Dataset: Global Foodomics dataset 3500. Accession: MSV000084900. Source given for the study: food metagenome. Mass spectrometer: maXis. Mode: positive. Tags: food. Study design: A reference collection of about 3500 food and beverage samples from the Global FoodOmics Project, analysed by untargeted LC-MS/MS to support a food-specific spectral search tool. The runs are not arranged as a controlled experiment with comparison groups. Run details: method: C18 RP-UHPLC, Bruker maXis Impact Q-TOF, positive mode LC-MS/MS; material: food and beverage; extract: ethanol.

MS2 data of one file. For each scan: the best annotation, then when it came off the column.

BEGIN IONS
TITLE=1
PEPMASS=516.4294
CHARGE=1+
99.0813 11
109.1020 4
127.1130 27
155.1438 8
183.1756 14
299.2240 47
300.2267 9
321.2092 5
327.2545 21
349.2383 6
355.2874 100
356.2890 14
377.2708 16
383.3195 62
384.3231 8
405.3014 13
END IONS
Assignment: Fragment formulas: 383.3195 C23H43O4+, 355.2874 C21H39O4+. Likely formula C29H54O6 ([M+NH4]+, ion C29H58NO6+). Observed at 10.75 min.

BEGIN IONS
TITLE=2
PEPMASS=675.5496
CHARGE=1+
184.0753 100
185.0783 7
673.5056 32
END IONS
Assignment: Likely formula C37H75N2O6P ([M+H]+, ion C37H76N2O6P+). Observed at 10.15 min.

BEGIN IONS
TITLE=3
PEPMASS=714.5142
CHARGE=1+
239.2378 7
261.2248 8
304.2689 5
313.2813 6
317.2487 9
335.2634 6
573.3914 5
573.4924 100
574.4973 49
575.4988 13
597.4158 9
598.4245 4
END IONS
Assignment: Likely formula C39H72NO8P ([M+H]+, ion C39H73NO8P+). Likely class: Glycerophospholipids. Observed at 9.47 min.

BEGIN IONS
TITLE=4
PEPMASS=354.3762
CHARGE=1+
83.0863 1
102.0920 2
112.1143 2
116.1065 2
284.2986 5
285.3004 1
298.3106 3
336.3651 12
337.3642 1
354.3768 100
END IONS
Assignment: Likely formula C23H47NO ([M+H]+, ion C23H48NO+). Observed at 10.94 min.

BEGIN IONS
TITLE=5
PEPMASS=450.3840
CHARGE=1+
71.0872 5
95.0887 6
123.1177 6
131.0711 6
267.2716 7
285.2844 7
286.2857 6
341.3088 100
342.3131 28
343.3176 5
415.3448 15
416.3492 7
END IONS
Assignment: Peaks explained: 415.3448 C24H47O5+, 341.3088 C21H41O3+, 131.0711 C6H11O3+, 123.1177 C9H15+. Likely formula C24H48O6 ([M+NH4]+, ion C24H52NO6+). Observed at 8.79 min.
Structure candidates for C24H48O6 [M+NH4]+, most likely first: 3-(2,3-Dihydroxypropoxy)-2-hydroxypropyl stearate, CCCCCCCCCCCCCCCCCC(=O)OCC(O)COCC(O)CO: 0.21; CCCCCCCCCCCCCCCCCC(=O)OC(CO)COCC(O)CO: 0.07; CC(C)CCCCCCCCCCCCCCC(=O)OCC(O)COCC(O)CO: 0.06; [2-(2,3-dihydroxypropoxy)-3-hydroxypropyl] octadecanoate, CCCCCCCCCCCCCCCCCC(=O)OCC(CO)OCC(O)CO: 0.05; something else: 0.61

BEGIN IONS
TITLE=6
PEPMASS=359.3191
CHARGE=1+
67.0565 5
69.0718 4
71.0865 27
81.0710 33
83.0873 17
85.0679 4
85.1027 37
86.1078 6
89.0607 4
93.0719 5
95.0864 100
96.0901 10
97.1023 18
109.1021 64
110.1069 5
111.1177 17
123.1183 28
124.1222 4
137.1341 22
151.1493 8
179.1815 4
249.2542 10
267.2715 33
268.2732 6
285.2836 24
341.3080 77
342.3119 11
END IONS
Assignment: Fragment formulas: 341.3080 C21H41O3+, 109.1021 C8H13+, 95.0864 C7H11+, 85.1027 C6H13+. MG 18:0, C21H42O4, [M+H]+ (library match). Observed at 9.10 min.

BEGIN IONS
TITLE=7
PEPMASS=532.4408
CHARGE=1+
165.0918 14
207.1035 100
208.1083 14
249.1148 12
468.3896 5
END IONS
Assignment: Likely formula C33H54O4 ([M+NH4]+, ion C33H58NO4+). Observed at 11.04 min.
Structure candidates for C33H54O4 [M+NH4]+, most likely first: C=C(CCCC(C)CCCC(C)CCCC(C)C)CCc1c(C)c(OC(C)=O)c(C)c(C)c1OC(C)=O (in silico): 0.11; CCCCCCCCCCCCCCCCC(C)=CCc1c(C)c(OC(C)=O)c(C)c(C)c1OC(C)=O: 0.06; something else: 0.83

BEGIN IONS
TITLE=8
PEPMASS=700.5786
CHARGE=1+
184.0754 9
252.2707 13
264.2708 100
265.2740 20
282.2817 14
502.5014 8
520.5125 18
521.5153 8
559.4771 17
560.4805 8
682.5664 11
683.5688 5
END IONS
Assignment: Losses: H2O (water) to 682.5664. Characteristic ions: 264.2708 d18:1 sphingoid base. [M+H]+ of C40H77NO8. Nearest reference: HexCer 18:1;O2/16:0; the fit is partial. Double-bond positions are not determined. Observed at 10.45 min.

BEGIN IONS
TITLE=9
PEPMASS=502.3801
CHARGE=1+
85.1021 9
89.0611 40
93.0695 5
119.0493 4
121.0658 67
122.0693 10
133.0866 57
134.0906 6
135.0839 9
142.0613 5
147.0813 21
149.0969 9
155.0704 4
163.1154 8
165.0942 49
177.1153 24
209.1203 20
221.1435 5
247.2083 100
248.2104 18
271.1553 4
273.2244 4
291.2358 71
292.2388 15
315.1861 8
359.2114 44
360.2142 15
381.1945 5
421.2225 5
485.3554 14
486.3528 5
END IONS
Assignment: Composition C27H52NO7+; not identified further. Observed at 7.66 min.

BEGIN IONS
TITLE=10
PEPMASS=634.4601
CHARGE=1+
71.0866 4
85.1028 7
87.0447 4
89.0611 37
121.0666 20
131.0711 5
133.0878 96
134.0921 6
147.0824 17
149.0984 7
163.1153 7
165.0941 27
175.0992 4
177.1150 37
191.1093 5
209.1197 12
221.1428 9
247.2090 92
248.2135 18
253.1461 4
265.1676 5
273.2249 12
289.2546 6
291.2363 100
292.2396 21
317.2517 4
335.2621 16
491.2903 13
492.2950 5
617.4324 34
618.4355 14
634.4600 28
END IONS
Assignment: Composition C33H64NO10+; not identified further. Observed at 7.61 min.
